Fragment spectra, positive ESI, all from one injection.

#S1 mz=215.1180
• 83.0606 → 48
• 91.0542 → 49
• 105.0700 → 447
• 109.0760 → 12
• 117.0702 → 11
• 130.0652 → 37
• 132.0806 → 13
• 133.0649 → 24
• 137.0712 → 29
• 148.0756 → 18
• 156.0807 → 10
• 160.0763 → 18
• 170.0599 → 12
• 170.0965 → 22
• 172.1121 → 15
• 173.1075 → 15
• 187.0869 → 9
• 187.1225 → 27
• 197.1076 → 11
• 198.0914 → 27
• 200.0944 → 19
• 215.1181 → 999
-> C13H15N2O+; most likely C13H14N2O as [M+H]+. No structure assigned. Elutes at 190 s.
Peak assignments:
  83.0606 C4H7N2+
  91.0542 C7H7+
  105.0700 C8H9+
  130.0652 C9H8N+ (loss of C4H7NO)
  133.0649 C9H9O+ (loss of C4H6N2)
  137.0712 C7H9N2O+ (loss of C6H6)
  160.0763 C10H10NO+ (loss of C3H5N)
  170.0965 C12H12N+ (loss of CH3NO)
  187.1225 C12H15N2+ (loss of CO)
  198.0914 C13H12NO+ (loss of NH3)
  215.1181 C13H15N2O+ (precursor)

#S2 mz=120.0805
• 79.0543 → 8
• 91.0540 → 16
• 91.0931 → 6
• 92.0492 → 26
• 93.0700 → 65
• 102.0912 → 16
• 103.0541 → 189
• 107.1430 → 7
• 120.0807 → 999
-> Composition C8H10N+; not identified further. Likely class: Organonitrogen compounds. Elutes at 178 s.
Peak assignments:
  79.0543 C6H7+ (loss of C2H3N)
  91.0540 C7H7+ (loss of CH3N)
  92.0492 C6H6N+ (loss of C2H4)
  93.0700 C7H9+ (loss of HCN)
  103.0541 C8H7+ (loss of NH3)
  120.0807 C8H10N+ (precursor)

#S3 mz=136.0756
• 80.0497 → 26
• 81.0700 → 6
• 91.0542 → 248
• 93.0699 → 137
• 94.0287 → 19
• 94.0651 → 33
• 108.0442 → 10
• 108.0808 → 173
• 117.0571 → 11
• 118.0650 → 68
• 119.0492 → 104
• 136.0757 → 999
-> Composition C8H10NO+; not identified further. Elutes at 126 s.
Peak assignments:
  80.0497 C5H6N+ (loss of C3H4O)
  91.0542 C7H7+ (loss of CH3NO)
  93.0699 C7H9+ (loss of HNCO)
  94.0287 C5H4NO+ (loss of C3H6)
  94.0651 C6H8N+ (loss of C2H2O)
  108.0442 C6H6NO+ (loss of C2H4)
  108.0808 C7H10N+ (loss of CO)
  118.0650 C8H8N+ (loss of H2O)
  119.0492 C8H7O+ (loss of NH3)
  136.0757 C8H10NO+ (precursor)

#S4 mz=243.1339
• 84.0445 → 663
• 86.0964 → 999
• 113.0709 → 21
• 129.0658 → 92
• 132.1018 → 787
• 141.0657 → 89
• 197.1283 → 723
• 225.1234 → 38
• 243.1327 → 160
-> Composition C11H19N2O4+; not identified further. Elutes at 114 s.
Peak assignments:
  84.0445 C4H6NO+
  86.0964 C5H12N+
  129.0658 C5H9N2O2+
  132.1018 C6H14NO2+
  141.0657 C6H9N2O2+
  197.1283 C10H17N2O2+ (loss of CH2O2)
  243.1327 C11H19N2O4+ (precursor)

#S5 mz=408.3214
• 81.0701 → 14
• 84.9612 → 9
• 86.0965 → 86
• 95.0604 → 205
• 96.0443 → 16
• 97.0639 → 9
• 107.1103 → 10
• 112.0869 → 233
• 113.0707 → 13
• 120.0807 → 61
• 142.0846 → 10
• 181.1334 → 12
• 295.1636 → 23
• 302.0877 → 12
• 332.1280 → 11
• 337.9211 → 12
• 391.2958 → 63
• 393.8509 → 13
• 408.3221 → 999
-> C23H42N3O3+; most likely C23H41N3O3 as [M+H]+. No structure assigned. Elutes at 196 s.
Peak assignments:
  81.0701 C6H9+
  86.0965 C5H12N+
  95.0604 C5H7N2+
  96.0443 C5H6NO+
  112.0869 C5H10N3+
  113.0707 C5H9N2O+
  120.0807 C8H10N+
  181.1334 C10H17N2O+
  391.2958 C23H39N2O3+ (loss of NH3)
  408.3221 C23H42N3O3+ (precursor)
Candidates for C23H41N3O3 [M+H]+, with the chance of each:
  O=C(O)CCCCCCCCCCCCCCCCC(=O)NCCc1cnc[nH]1 (in silico): 0.11
  CCCCCCCCCCCCCCCCC(=O)NC(Cc1ncc[nH]1)C(=O)O: 0.09
  2-(heptadecanoylamino)-3-(1H-imidazol-5-yl)propanoic acid, CCCCCCCCCCCCCCCCC(=O)NC(Cc1cnc[nH]1)C(=O)O (in silico): 0.03
  not listed: 0.77

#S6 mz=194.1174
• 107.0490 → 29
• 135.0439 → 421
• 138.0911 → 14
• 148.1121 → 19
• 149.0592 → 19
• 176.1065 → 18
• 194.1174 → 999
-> Composition C11H16NO2+; not identified further. Elutes at 201 s.
Peak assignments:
  107.0490 C7H7O+ (loss of C4H9NO)
  135.0439 C8H7O2+ (loss of C3H9N)
  148.1121 C10H14N+ (loss of CH2O2)
  149.0592 C9H9O2+ (loss of C2H7N)
  176.1065 C11H14NO+ (loss of H2O)
  194.1174 C11H16NO2+ (precursor)

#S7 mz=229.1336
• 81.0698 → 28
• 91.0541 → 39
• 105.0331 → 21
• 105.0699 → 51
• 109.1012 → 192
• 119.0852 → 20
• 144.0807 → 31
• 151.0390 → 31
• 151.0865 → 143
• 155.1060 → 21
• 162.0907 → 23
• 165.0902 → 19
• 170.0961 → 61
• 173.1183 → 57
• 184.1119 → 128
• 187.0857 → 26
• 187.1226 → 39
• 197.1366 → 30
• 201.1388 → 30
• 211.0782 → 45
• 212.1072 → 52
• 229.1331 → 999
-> C14H17N2O+; most likely C14H16N2O as [M+H]+. No structure assigned. Elutes at 197 s.
Peak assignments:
  81.0698 C6H9+
  91.0541 C7H7+
  105.0331 C7H5O+
  105.0699 C8H9+
  109.1012 C8H13+
  119.0852 C9H11+
  144.0807 C10H10N+ (loss of C4H7NO)
  151.0865 C8H11N2O+ (loss of C6H6)
  162.0907 C10H12NO+ (loss of C4H5N)
  170.0961 C12H12N+ (loss of C2H5NO)
  184.1119 C13H14N+ (loss of CH3NO)
  187.0857 C11H11N2O+ (loss of C3H6)
  187.1226 C12H15N2+ (loss of C2H2O)
  201.1388 C13H17N2+ (loss of CO)
  212.1072 C14H14NO+ (loss of NH3)
  229.1331 C14H17N2O+ (precursor)

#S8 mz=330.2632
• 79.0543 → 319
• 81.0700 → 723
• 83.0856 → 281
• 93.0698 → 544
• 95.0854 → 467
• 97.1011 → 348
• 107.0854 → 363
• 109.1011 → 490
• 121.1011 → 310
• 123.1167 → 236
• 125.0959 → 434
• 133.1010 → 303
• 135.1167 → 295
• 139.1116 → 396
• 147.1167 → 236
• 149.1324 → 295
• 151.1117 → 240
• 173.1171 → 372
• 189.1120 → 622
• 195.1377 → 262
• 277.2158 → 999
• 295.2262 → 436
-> C18H36NO4+; most likely C18H32O4 as [M+NH4]+. No structure assigned. Elutes at 271 s.
Peak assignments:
  79.0543 C6H7+
  81.0700 C6H9+
  83.0856 C6H11+
  93.0698 C7H9+
  95.0854 C7H11+
  97.1011 C7H13+
  107.0854 C8H11+
  109.1011 C8H13+
  121.1011 C9H13+
  123.1167 C9H15+
  125.0959 C8H13O+
  133.1010 C10H13+
  135.1167 C10H15+
  139.1116 C9H15O+
  147.1167 C11H15+
  149.1324 C11H17+
  151.1117 C10H15O+
  173.1171 C9H17O3+
  189.1120 C9H17O4+
  277.2158 C18H29O2+ (loss of 2 H2O + NH3)
  295.2262 C18H31O3+ (loss of H2O + NH3)

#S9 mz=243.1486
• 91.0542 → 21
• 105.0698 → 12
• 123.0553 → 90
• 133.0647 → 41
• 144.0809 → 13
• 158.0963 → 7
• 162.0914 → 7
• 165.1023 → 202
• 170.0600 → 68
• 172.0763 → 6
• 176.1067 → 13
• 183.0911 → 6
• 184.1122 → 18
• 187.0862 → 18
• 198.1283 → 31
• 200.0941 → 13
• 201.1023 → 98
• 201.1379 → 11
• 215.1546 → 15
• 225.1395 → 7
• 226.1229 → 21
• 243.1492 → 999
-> C15H19N2O+; most likely C15H18N2O as [M+H]+. No structure assigned. Elutes at 219 s.
Peak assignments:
  91.0542 C7H7+
  105.0698 C8H9+
  123.0553 C6H7N2O+
  133.0647 C9H9O+
  144.0809 C10H10N+ (loss of C5H9NO)
  165.1023 C9H13N2O+ (loss of C6H6)
  170.0600 C11H8NO+ (loss of C4H11N)
  176.1067 C11H14NO+ (loss of C4H5N)
  184.1122 C13H14N+ (loss of C2H5NO)
  187.0862 C11H11N2O+ (loss of C4H8)
  198.1283 C14H16N+ (loss of CH3NO)
  201.1023 C12H13N2O+ (loss of C3H6)
  201.1379 C13H17N2+ (loss of C2H2O)
  215.1546 C14H19N2+ (loss of CO)
  226.1229 C15H16NO+ (loss of NH3)
  243.1492 C15H19N2O+ (precursor)

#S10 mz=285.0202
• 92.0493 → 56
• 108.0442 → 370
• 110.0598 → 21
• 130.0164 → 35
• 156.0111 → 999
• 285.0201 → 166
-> Sulfachloropyridazine, C10H9ClN4O2S, [M+H]+, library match (level 2). SMILES n1nc(NS(=O)(=O)c2ccc(N)cc2)ccc1Cl. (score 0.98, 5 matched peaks). Elutes at 135 s.
Peak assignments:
  92.0493 C6H6N+ from *c1ccc(N)cc1
  108.0442 C6H6NO+
  110.0598 C6H8NO+
  130.0164 C4H5ClN3+ from *Nc1ccc(Cl)nn1
  156.0111 C6H6NO2S+ from *S(=O)(=O)c1ccc(N)cc1
  285.0201 C10H10ClN4O2S+ (precursor)

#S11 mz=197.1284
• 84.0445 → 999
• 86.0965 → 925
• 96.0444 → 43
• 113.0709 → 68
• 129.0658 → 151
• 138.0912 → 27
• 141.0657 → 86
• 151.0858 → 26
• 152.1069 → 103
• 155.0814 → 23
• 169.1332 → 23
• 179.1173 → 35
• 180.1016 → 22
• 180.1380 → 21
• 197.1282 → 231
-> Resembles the [M+H]+ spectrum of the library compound (C=CC=CC(=O)NCCCCCN, m/z 183.1492); the precursor differs by +O -H2. (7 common, 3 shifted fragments) Ion C10H17N2O2+, neutral C10H16N2O2. Suggests CH2 oxidized to a carbonyl. The link is tentative. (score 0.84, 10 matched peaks). Elutes at 110 s.
Peak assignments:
  84.0445 C4H6NO+
  86.0965 C5H12N+
  96.0444 C5H6NO+
  113.0709 C5H9N2O+ (loss of C5H8O)
  138.0912 C8H12NO+ (loss of C2H5NO)
  141.0657 C6H9N2O2+ (loss of C4H8)
  151.0858 C8H11N2O+ (loss of C2H6O)
  152.1069 C9H14NO+ (loss of CH3NO)
  155.0814 C7H11N2O2+ (loss of C3H6)
  169.1332 C9H17N2O+ (loss of CO)
  179.1173 C10H15N2O+ (loss of H2O)
  180.1016 C10H14NO2+ (loss of NH3)
  197.1282 C10H17N2O2+ (precursor)

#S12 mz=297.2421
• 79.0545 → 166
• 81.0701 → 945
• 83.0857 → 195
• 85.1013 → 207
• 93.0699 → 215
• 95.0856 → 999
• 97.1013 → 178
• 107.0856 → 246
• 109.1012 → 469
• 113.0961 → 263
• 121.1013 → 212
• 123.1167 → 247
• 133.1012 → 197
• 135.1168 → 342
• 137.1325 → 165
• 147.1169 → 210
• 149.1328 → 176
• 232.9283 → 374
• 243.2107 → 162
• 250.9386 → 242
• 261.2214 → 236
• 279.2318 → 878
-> Composition C18H33O3+; not identified further. Elutes at 249 s.
Peak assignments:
  79.0545 C6H7+
  81.0701 C6H9+
  83.0857 C6H11+
  85.1013 C6H13+
  93.0699 C7H9+
  95.0856 C7H11+
  97.1013 C7H13+
  107.0856 C8H11+
  109.1012 C8H13+
  113.0961 C7H13O+
  121.1013 C9H13+
  123.1167 C9H15+
  133.1012 C10H13+
  135.1168 C10H15+
  137.1325 C10H17+
  147.1169 C11H15+
  149.1328 C11H17+
  243.2107 C18H27+ (loss of 3 H2O)
  261.2214 C18H29O+ (loss of 2 H2O)
  279.2318 C18H31O2+ (loss of H2O)

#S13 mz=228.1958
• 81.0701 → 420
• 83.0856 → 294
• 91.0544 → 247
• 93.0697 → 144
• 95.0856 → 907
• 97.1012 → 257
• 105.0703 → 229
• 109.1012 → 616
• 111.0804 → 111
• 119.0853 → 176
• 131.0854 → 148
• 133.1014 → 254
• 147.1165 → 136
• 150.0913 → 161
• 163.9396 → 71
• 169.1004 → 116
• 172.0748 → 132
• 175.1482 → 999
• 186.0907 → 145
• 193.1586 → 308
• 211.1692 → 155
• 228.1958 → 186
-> Composition C13H26NO2+; not identified further. Elutes at 230 s.
Peak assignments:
  81.0701 C6H9+
  83.0856 C6H11+
  91.0544 C7H7+
  93.0697 C7H9+
  95.0856 C7H11+
  97.1012 C7H13+
  105.0703 C8H9+
  109.1012 C8H13+
  111.0804 C7H11O+
  119.0853 C9H11+
  133.1014 C10H13+ (loss of C3H13NO2)
  147.1165 C11H15+ (loss of C2H11NO2)
  175.1482 C13H19+ (loss of 2 H2O + NH3)
  193.1586 C13H21O+ (loss of H2O + NH3)
  211.1692 C13H23O2+ (loss of NH3)
  228.1958 C13H26NO2+ (precursor)

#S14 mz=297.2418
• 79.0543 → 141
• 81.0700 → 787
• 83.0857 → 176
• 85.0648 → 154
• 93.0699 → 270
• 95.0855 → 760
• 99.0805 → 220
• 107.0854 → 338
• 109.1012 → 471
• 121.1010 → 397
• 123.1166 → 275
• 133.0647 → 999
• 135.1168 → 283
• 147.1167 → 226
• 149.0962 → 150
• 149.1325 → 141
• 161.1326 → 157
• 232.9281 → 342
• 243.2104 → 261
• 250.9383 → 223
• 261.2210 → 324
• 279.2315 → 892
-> Composition C18H33O3+; not identified further. Elutes at 264 s.
Peak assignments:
  79.0543 C6H7+
  81.0700 C6H9+
  83.0857 C6H11+
  85.0648 C5H9O+
  93.0699 C7H9+
  95.0855 C7H11+
  99.0805 C6H11O+
  107.0854 C8H11+
  109.1012 C8H13+
  121.1010 C9H13+
  123.1166 C9H15+
  133.0647 C9H9O+
  135.1168 C10H15+
  147.1167 C11H15+
  149.0962 C10H13O+
  149.1325 C11H17+
  161.1326 C12H17+
  243.2104 C18H27+ (loss of 3 H2O)
  261.2210 C18H29O+ (loss of 2 H2O)
  279.2315 C18H31O2+ (loss of H2O)

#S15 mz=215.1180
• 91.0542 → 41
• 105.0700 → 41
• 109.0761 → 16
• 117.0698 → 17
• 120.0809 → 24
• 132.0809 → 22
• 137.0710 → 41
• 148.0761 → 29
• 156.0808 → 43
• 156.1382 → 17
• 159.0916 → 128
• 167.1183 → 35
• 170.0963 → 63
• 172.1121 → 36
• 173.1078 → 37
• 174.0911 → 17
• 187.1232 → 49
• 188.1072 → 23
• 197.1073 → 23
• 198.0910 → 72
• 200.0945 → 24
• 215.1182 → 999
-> Composition C13H15N2O+; not identified further. Elutes at 183 s.
Peak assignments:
  91.0542 C7H7+
  105.0700 C8H9+
  109.0761 C6H9N2+
  117.0698 C9H9+ (loss of C4H6N2O)
  120.0809 C8H10N+ (loss of C5H5NO)
  132.0809 C9H10N+ (loss of C4H5NO)
  137.0710 C7H9N2O+ (loss of C6H6)
  148.0761 C9H10NO+ (loss of C4H5N)
  156.0808 C11H10N+ (loss of C2H5NO)
  159.0916 C10H11N2+ (loss of C3H4O)
  170.0963 C12H12N+ (loss of CH3NO)
  172.1121 C12H14N+ (loss of HNCO)
  173.1078 C11H13N2+ (loss of C2H2O)
  174.0911 C11H12NO+ (loss of C2H3N)
  187.1232 C12H15N2+ (loss of CO)
  188.1072 C12H14NO+ (loss of HCN)
  197.1073 C13H13N2+ (loss of H2O)
  198.0910 C13H12NO+ (loss of NH3)
  200.0945 C12H12N2O+•
  215.1182 C13H15N2O+ (precursor)

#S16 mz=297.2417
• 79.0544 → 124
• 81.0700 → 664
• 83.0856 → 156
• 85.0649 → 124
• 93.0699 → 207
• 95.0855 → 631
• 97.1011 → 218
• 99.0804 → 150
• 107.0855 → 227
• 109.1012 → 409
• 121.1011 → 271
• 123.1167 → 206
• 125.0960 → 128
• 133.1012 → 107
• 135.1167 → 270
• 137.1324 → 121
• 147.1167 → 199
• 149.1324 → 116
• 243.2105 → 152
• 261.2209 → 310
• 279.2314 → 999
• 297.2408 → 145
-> Composition C18H33O3+; not identified further. Elutes at 271 s.
Peak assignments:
  79.0544 C6H7+
  81.0700 C6H9+
  83.0856 C6H11+
  85.0649 C5H9O+
  93.0699 C7H9+
  95.0855 C7H11+
  97.1011 C7H13+
  99.0804 C6H11O+
  107.0855 C8H11+
  109.1012 C8H13+
  121.1011 C9H13+
  123.1167 C9H15+
  125.0960 C8H13O+
  133.1012 C10H13+
  135.1167 C10H15+
  137.1324 C10H17+
  147.1167 C11H15+
  149.1324 C11H17+
  243.2105 C18H27+ (loss of 3 H2O)
  261.2209 C18H29O+ (loss of 2 H2O)
  279.2314 C18H31O2+ (loss of H2O)
  297.2408 C18H33O3+ (precursor)

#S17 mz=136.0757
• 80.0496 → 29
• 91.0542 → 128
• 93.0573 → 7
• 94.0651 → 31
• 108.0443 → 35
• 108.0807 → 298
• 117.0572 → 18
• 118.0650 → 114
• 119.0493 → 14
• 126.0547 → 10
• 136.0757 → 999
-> Composition C8H10NO+; not identified further. Elutes at 119 s.
Peak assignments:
  80.0496 C5H6N+ (loss of C3H4O)
  91.0542 C7H7+ (loss of CH3NO)
  94.0651 C6H8N+ (loss of C2H2O)
  108.0443 C6H6NO+ (loss of C2H4)
  108.0807 C7H10N+ (loss of CO)
  118.0650 C8H8N+ (loss of H2O)
  119.0493 C8H7O+ (loss of NH3)
  136.0757 C8H10NO+ (precursor)

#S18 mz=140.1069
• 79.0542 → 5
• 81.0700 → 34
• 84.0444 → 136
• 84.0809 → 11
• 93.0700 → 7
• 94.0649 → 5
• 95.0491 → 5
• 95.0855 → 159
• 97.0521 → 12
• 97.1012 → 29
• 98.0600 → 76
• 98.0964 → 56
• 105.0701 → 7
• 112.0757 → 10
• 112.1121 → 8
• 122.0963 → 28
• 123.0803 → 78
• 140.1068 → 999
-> Composition C8H14NO+; not identified further. Elutes at 149 s.
Peak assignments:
  81.0700 C6H9+ (loss of C2H5NO)
  84.0444 C4H6NO+ (loss of C4H8)
  84.0809 C5H10N+ (loss of C3H4O)
  93.0700 C7H9+ (loss of CH5NO)
  95.0855 C7H11+ (loss of CH3NO)
  97.1012 C7H13+ (loss of HNCO)
  98.0600 C5H8NO+ (loss of C3H6)
  98.0964 C6H12N+ (loss of C2H2O)
  105.0701 C8H9+ (loss of H2O + NH3)
  112.0757 C6H10NO+ (loss of C2H4)
  112.1121 C7H14N+ (loss of CO)
  122.0963 C8H12N+ (loss of H2O)
  123.0803 C8H11O+ (loss of NH3)
  140.1068 C8H14NO+ (precursor)

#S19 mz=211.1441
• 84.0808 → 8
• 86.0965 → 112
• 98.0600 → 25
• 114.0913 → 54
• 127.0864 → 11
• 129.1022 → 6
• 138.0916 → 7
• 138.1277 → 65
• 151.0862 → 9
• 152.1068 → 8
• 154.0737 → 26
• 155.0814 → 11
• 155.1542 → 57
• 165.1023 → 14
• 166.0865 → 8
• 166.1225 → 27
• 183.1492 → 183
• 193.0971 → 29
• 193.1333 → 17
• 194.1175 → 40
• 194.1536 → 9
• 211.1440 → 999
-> C11H19N2O2+; most likely C11H18N2O2 as [M+H]+. No structure assigned. Elutes at 117 s.
Peak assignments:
  84.0808 C5H10N+
  86.0965 C5H12N+
  98.0600 C5H8NO+
  114.0913 C6H12NO+ (loss of C5H7NO)
  127.0864 C6H11N2O+ (loss of C5H8O)
  138.1277 C9H16N+ (loss of C2H3NO2)
  151.0862 C8H11N2O+ (loss of C3H8O)
  152.1068 C9H14NO+ (loss of C2H5NO)
  154.0737 C7H10N2O2+•
  155.0814 C7H11N2O2+ (loss of C4H8)
  155.1542 C9H19N2+ (loss of C2O2)
  165.1023 C9H13N2O+ (loss of C2H6O)
  166.0865 C9H12NO2+ (loss of C2H7N)
  166.1225 C10H16NO+ (loss of CH3NO)
  183.1492 C10H19N2O+ (loss of CO)
  193.1333 C11H17N2O+ (loss of H2O)
  194.1175 C11H16NO2+ (loss of NH3)
  211.1440 C11H19N2O2+ (precursor)

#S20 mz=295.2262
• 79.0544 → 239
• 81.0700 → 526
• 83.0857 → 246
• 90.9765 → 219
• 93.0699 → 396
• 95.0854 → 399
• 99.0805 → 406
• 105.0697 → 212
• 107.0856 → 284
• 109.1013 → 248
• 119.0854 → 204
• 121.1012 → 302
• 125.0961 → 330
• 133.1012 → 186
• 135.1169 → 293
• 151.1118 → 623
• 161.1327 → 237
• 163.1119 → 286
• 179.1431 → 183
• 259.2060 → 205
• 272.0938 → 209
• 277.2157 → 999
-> Composition C18H31O3+; not identified further. Elutes at 263 s.
Peak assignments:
  79.0544 C6H7+
  81.0700 C6H9+
  83.0857 C6H11+
  93.0699 C7H9+
  95.0854 C7H11+
  99.0805 C6H11O+
  105.0697 C8H9+
  107.0856 C8H11+
  109.1013 C8H13+
  119.0854 C9H11+
  121.1012 C9H13+
  125.0961 C8H13O+
  133.1012 C10H13+
  135.1169 C10H15+
  151.1118 C10H15O+
  161.1327 C12H17+
  163.1119 C11H15O+
  179.1431 C12H19O+
  259.2060 C18H27O+ (loss of 2 H2O)
  277.2157 C18H29O2+ (loss of H2O)

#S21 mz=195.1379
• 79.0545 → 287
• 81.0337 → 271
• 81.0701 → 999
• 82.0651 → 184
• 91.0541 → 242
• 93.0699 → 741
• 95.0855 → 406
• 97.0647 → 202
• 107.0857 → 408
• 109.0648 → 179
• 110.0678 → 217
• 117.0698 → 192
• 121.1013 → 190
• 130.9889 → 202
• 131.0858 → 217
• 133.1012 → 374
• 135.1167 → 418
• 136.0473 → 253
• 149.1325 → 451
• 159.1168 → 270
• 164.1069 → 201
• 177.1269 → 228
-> Composition C12H19O2+; not identified further. Elutes at 224 s.
Peak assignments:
  79.0545 C6H7+
  81.0337 C5H5O+
  81.0701 C6H9+
  91.0541 C7H7+
  93.0699 C7H9+
  95.0855 C7H11+
  97.0647 C6H9O+ (loss of C6H10O)
  107.0857 C8H11+ (loss of C4H8O2)
  109.0648 C7H9O+ (loss of C5H10O)
  117.0698 C9H9+ (loss of C3H10O2)
  121.1013 C9H13+ (loss of C3H6O2)
  131.0858 C10H11+ (loss of C2H8O2)
  133.1012 C10H13+ (loss of C2H6O2)
  135.1167 C10H15+ (loss of C2H4O2)
  149.1325 C11H17+ (loss of CH2O2)
  159.1168 C12H15+ (loss of 2 H2O)
  177.1269 C12H17O+ (loss of H2O)

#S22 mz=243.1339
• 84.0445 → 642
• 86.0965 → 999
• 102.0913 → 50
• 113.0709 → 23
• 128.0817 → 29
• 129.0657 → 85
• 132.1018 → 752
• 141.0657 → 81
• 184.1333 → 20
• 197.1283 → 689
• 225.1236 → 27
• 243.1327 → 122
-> C11H19N2O4+; most likely C11H18N2O4 as [M+H]+. No structure assigned. Elutes at 120 s.
Peak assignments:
  84.0445 C4H6NO+
  86.0965 C5H12N+
  102.0913 C5H12NO+
  129.0657 C5H9N2O2+
  132.1018 C6H14NO2+
  141.0657 C6H9N2O2+
  197.1283 C10H17N2O2+ (loss of CH2O2)
  243.1327 C11H19N2O4+ (precursor)
Candidates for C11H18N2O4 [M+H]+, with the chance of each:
  3-(5-butan-2-yl-3,6-dioxopiperazin-2-yl)propanoic acid, CCC(C)C1NC(=O)C(CCC(=O)O)NC1=O: 0.07
  PyroglutamylIsoleucine, CCC(C)C(NC(=O)C1CCC(=O)N1)C(=O)O: 0.06
  Pyroglutamylleucine, CC(C)CC(NC(=O)C1CCC(=O)N1)C(=O)O: 0.05
  not listed: 0.82

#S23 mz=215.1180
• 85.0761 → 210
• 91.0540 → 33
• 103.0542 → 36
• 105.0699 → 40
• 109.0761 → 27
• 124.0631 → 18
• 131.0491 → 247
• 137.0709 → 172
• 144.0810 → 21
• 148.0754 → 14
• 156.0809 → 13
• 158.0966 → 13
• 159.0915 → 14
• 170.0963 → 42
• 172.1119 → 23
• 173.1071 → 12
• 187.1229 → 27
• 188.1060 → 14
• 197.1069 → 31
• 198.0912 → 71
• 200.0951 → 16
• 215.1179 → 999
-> C13H15N2O+; most likely C13H14N2O as [M+H]+. No structure assigned. Elutes at 177 s.
Peak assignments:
  85.0761 C4H9N2+
  91.0540 C7H7+
  103.0542 C8H7+
  105.0699 C8H9+
  109.0761 C6H9N2+
  131.0491 C9H7O+ (loss of C4H8N2)
  137.0709 C7H9N2O+ (loss of C6H6)
  144.0810 C10H10N+ (loss of C3H5NO)
  148.0754 C9H10NO+ (loss of C4H5N)
  156.0809 C11H10N+ (loss of C2H5NO)
  158.0966 C11H12N+ (loss of C2H3NO)
  159.0915 C10H11N2+ (loss of C3H4O)
  170.0963 C12H12N+ (loss of CH3NO)
  172.1119 C12H14N+ (loss of HNCO)
  173.1071 C11H13N2+ (loss of C2H2O)
  187.1229 C12H15N2+ (loss of CO)
  188.1060 C12H14NO+ (loss of HCN)
  197.1069 C13H13N2+ (loss of H2O)
  198.0912 C13H12NO+ (loss of NH3)
  215.1179 C13H15N2O+ (precursor)

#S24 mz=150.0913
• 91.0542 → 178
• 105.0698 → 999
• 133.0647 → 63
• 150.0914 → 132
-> Composition C9H12NO+; not identified further. Elutes at 128 s.
Peak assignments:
  91.0542 C7H7+ (loss of C2H5NO)
  105.0698 C8H9+ (loss of CH3NO)
  133.0647 C9H9O+ (loss of NH3)
  150.0914 C9H12NO+ (precursor)

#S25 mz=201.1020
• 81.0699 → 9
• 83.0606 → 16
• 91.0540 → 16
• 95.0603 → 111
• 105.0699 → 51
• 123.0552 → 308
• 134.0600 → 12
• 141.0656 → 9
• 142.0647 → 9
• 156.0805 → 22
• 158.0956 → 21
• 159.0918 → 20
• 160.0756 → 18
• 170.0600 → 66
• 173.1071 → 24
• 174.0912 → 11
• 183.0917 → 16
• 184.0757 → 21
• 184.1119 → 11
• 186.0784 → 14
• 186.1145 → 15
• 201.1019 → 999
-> Composition C12H13N2O+; not identified further. Elutes at 160 s.
Peak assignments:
  83.0606 C4H7N2+
  91.0540 C7H7+
  95.0603 C5H7N2+
  105.0699 C8H9+ (loss of C4H4N2O)
  123.0552 C6H7N2O+ (loss of C6H6)
  156.0805 C11H10N+ (loss of CH3NO)
  158.0956 C11H12N+ (loss of HNCO)
  159.0918 C10H11N2+ (loss of C2H2O)
  160.0756 C10H10NO+ (loss of C2H3N)
  170.0600 C11H8NO+ (loss of CH5N)
  173.1071 C11H13N2+ (loss of CO)
  183.0917 C12H11N2+ (loss of H2O)
  184.0757 C12H10NO+ (loss of NH3)
  201.1019 C12H13N2O+ (precursor)

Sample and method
Source: Homo sapiens
MS platform: Q Exactive
Preparation in this study: Tooth powder extracted with methanol-water (1:1); internal standards sulfamethizole and sulfachloropyridazine; reverse phase C18 LC, ESI positive, Q Exactive.
Method: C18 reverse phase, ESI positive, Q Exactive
Material: tooth powder
Extract: methanol-water (1:1)
Clinical group: no disease reported
Title: phase2 1000 teeth
